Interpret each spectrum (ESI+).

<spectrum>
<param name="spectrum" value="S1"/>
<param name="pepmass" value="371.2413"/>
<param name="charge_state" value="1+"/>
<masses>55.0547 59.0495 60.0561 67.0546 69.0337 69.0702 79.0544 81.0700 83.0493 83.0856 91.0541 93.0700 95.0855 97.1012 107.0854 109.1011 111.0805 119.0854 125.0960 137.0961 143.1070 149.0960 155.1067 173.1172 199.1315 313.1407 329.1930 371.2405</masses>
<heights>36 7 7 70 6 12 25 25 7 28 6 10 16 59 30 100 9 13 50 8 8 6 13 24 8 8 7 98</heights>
<ion>"C4H7+" "C3H7O+" "" "C5H7+" "C4H5O+" "C5H9+" "C6H7+" "C6H9+" "C5H7O+" "C6H11+" "C7H7+" "C7H9+" "C7H11+" "C7H13+" "C8H11+" "C8H13+" "C7H11O+" "C9H11+" "C8H13O+" "C9H13O+" "" "C10H13O+" "C9H15O2+" "" "" "" "" "C20H35O6+ precursor"</ion>
</spectrum>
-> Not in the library, but it fragments like Bonactin (CCC(O)CC1CCC(C(C)C(=O)OC(C)CC2CCC(C(C)C(=O)O)O2)O1) offset by -30.0106 = -CH2O. (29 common, 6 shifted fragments) Likely C20H34O6, observed as [M+H]+. The scaffold is a hypothesis. Retention time: 4.8 min.

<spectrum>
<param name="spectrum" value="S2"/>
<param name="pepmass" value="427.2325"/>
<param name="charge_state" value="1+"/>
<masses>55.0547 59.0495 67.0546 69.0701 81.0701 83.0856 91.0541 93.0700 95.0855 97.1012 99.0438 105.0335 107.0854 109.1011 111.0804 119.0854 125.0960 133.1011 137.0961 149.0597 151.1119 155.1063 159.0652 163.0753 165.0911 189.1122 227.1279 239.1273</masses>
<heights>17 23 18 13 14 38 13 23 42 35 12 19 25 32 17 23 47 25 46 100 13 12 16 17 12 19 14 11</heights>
<ion>"C4H7+" "C3H7O+" "C5H7+" "C5H9+" "C6H9+" "C6H11+" "C7H7+" "C7H9+" "C7H11+" "C7H13+" "C5H7O2+" "C7H5O+" "C8H11+" "C8H13+" "C7H11O+" "C9H11+" "C8H13O+" "C10H13+" "C9H13O+" "C9H9O2+" "C10H15O+" "C9H15O2+" "C7H11O4+" "C10H11O2+" "C10H13O2+" "C9H17O4+" "C12H19O4+" "C13H19O4+"</ion>
</spectrum>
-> Level 4: C22H35O8+. Retention time: 4.8 min.

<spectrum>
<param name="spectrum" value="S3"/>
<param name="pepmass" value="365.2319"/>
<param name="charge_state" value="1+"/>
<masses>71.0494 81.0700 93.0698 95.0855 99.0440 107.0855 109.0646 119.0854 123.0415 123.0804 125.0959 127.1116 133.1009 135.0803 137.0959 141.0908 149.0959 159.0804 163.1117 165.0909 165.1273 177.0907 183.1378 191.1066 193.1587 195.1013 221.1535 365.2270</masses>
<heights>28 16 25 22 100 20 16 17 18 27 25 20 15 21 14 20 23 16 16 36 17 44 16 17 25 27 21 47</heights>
<ion>"C4H7O+" "C6H9+" "C7H9+" "C7H11+" "C5H7O2+" "C8H11+" "C7H9O+" "C9H11+" "" "C8H11O+" "C8H13O+" "C8H15O+" "C10H13+" "C9H11O+" "C9H13O+" "C8H13O2+" "C10H13O+" "C11H11O+" "C11H15O+" "C10H13O2+" "C11H17O+" "C11H13O2+" "C11H19O2+" "C12H15O2+" "C13H21O+" "C11H15O3+" "C14H21O2+" ""</ion>
</spectrum>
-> The ion is C21H33O5+. Estimated probability 0.99. Retention time: 4.8 min.

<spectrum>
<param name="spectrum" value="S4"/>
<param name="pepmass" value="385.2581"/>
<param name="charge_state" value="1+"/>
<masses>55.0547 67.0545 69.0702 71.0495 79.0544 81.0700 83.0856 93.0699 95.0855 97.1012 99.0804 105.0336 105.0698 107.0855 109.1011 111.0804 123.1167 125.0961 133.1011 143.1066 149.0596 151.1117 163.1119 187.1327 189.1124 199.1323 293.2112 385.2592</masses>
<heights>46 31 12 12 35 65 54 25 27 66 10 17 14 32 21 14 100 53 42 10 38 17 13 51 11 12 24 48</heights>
<ion>"C4H7+" "C5H7+" "C5H9+" "C4H7O+" "C6H7+" "C6H9+" "C6H11+" "C7H9+" "C7H11+" "C7H13+" "C6H11O+" "C7H5O+" "C8H9+" "C8H11+" "C8H13+" "C7H11O+" "C9H15+" "C8H13O+" "C10H13+" "C8H15O2+" "C9H9O2+" "C10H15O+" "C11H15O+" "C10H19O3+" "C9H17O4+" "C11H19O3+" "C18H29O3+" "C21H37O6+ precursor"</ion>
</spectrum>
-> Ion formula probably C21H37O6+. Estimated probability 0.81. Retention time: 4.9 min.

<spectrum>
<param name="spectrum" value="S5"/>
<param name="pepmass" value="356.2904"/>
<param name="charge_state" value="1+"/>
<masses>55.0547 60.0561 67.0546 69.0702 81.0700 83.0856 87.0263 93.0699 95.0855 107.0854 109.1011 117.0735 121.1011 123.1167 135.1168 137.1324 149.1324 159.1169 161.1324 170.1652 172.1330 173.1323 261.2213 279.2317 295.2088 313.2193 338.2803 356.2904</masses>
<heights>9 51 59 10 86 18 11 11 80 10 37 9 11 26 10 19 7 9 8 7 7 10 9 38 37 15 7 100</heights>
<ion>"C4H7+" "" "C5H7+" "C5H9+" "C6H9+" "C6H11+" "" "C7H9+" "C7H11+" "C8H11+" "C8H13+" "" "" "C9H15+" "C10H15+" "C10H17+" "C11H17+" "C12H15+" "C12H17+" "C9H20N3+" "C9H18NO2+" "C13H17+" "C18H29O+" "C18H31O2+" "" "" "C19H36N3O2+" "C19H38N3O3+ precursor"</ion>
</spectrum>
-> Ion C19H38N3O3+, likely [M+H]+ of C19H37N3O3; structure open. Estimated probability 0.78. Retention time: 4.9 min.
Possible structures for C19H37N3O3 [M+H]+ (probability): NC(N)=NCC(=CC(=O)O)CCCCCCCCCCCCCCO (0.11); something else (0.89)

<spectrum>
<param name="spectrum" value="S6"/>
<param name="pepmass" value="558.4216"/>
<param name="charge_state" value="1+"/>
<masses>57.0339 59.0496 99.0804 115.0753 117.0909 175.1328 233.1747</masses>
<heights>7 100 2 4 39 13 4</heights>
<ion>"C3H5O+" "C3H7O+" "" "C6H11O2+" "C6H13O2+" "C9H19O3+" ""</ion>
</spectrum>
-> PPG (9), CC(O)COC(C)COC(C)COC(C)COC(C)COC(C)COC(C)COC(C)COC(C)CO; C27H56O10, [M+NH4]+. No standard was run. Likely class: Organooxygen compounds. Estimated probability 0.97. Retention time: 4.9 min.
Possible structures for C27H56O10 [M+NH4]+ (probability): PPG (9), CC(O)COC(C)COC(C)COC(C)COC(C)COC(C)COC(C)COC(C)COC(C)CO (0.97); something else (0.03)

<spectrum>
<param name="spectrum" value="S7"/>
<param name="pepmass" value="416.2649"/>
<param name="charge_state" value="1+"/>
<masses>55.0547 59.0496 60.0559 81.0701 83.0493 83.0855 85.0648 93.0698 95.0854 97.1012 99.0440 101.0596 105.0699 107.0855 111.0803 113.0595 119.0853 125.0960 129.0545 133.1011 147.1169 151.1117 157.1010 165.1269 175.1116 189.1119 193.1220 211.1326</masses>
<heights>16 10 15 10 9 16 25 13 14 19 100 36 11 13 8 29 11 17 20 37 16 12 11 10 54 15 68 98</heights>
<ion>"C4H7+" "C3H7O+" "" "C6H9+" "C5H7O+" "C6H11+" "C5H9O+" "C7H9+" "C7H11+" "C7H13+" "C5H7O2+" "C5H9O2+" "C8H9+" "C8H11+" "C7H11O+" "C6H9O2+" "C9H11+" "C8H13O+" "C6H9O3+" "C10H13+" "C11H15+" "C10H15O+" "C12H13+" "C11H17O+" "C12H15O+" "C9H17O4+" "C12H17O2+" "C12H19O3+"</ion>
</spectrum>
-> Ion C21H38NO7+, likely [M+NH4]+ of C21H34O7; structure open. Estimated probability 0.97. Retention time: 4.9 min.

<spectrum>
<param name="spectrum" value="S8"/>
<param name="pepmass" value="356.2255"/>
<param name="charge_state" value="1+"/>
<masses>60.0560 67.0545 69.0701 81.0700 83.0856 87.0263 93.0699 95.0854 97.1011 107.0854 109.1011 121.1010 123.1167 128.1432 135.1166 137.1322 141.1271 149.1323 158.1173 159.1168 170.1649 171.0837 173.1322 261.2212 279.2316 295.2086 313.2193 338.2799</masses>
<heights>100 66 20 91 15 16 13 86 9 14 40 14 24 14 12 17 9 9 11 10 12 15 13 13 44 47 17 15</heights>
<ion>"" "C5H7+" "C5H9+" "C6H9+" "C6H11+" "C4H7S+" "C7H9+" "C7H11+" "C7H13+" "C8H11+" "C8H13+" "" "C9H15+" "C8H18N+" "C10H15+" "C10H17+" "C9H17O+" "C11H17+" "C8H16NO2+" "C12H15+" "" "C9H15OS+" "C13H17+" "C18H29O+" "C18H31O2+" "C18H31OS+" "C18H33O2S+" ""</ion>
</spectrum>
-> The ion is C19H34NO3S+. Estimated probability 0.97. Retention time: 4.9 min.

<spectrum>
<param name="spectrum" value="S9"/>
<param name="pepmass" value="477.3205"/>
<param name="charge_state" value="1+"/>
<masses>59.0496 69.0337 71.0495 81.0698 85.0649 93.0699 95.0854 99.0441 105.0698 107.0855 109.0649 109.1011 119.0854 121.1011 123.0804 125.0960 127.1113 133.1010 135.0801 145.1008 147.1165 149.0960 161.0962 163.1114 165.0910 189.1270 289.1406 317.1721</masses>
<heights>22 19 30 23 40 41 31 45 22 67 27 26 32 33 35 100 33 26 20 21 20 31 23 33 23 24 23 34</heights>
<ion>"C3H7O+" "C4H5O+" "C4H7O+" "C6H9+" "C5H9O+" "C7H9+" "C7H11+" "C5H7O2+" "C8H9+" "C8H11+" "C7H9O+" "C8H13+" "C9H11+" "" "C8H11O+" "C8H13O+" "C8H15O+" "C10H13+" "C9H11O+" "C11H13+" "C11H15+" "C10H13O+" "C11H13O+" "C11H15O+" "C10H13O2+" "C13H17O+" "" ""</ion>
</spectrum>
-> The ion is C28H45O6+. Estimated probability 0.95. Retention time: 5.0 min.

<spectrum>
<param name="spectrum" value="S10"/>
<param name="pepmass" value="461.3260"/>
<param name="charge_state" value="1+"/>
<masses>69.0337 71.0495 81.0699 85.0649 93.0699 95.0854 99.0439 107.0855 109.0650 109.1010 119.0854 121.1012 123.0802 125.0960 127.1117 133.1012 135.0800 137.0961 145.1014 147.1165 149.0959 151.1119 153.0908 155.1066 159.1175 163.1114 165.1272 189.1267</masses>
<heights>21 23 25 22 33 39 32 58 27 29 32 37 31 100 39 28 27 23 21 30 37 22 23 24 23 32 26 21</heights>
<ion>"C4H5O+" "C4H7O+" "C6H9+" "C5H9O+" "C7H9+" "C7H11+" "C5H7O2+" "C8H11+" "C7H9O+" "C8H13+" "C9H11+" "" "C8H11O+" "C8H13O+" "C8H15O+" "C10H13+" "C9H11O+" "C9H13O+" "C11H13+" "C11H15+" "C10H13O+" "C10H15O+" "C9H13O2+" "C9H15O2+" "C12H15+" "C11H15O+" "C11H17O+" "C13H17O+"</ion>
</spectrum>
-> The ion is C28H45O5+. Estimated probability 0.93. Retention time: 5.0 min.

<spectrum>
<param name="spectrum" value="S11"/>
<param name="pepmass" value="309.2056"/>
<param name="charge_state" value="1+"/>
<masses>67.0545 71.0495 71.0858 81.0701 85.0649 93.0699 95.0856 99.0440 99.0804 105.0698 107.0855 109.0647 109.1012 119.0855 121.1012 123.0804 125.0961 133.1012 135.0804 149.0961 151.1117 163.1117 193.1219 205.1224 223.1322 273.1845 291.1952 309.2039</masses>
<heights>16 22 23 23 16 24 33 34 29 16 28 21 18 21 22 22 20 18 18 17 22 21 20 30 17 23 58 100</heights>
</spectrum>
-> Not annotated. Retention time: 5.0 min.

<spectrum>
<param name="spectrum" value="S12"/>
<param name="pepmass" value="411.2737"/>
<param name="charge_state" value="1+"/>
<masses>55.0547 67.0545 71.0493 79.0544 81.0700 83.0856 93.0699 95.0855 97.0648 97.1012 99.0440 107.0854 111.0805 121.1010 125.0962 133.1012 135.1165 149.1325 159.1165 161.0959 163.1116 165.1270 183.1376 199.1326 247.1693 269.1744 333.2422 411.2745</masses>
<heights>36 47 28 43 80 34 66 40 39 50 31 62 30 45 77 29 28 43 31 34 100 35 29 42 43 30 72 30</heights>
<ion>"C4H7+" "C5H7+" "C4H7O+" "C6H7+" "C6H9+" "C6H11+" "C7H9+" "C7H11+" "C6H9O+" "C7H13+" "C5H7O2+" "C8H11+" "C7H11O+" "" "C8H13O+" "C10H13+" "C10H15+" "C11H17+" "C12H15+" "C11H13O+" "C11H15O+" "C11H17O+" "C11H19O2+" "C11H19O3+" "C16H23O2+" "C15H25O4+" "C21H33O3+" "C23H39O6+ precursor"</ion>
</spectrum>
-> The ion is C23H39O6+. Estimated probability 0.96. Retention time: 5.1 min.

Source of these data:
Source given for the study: environmental samples
MS platform: Q Exactive
Method: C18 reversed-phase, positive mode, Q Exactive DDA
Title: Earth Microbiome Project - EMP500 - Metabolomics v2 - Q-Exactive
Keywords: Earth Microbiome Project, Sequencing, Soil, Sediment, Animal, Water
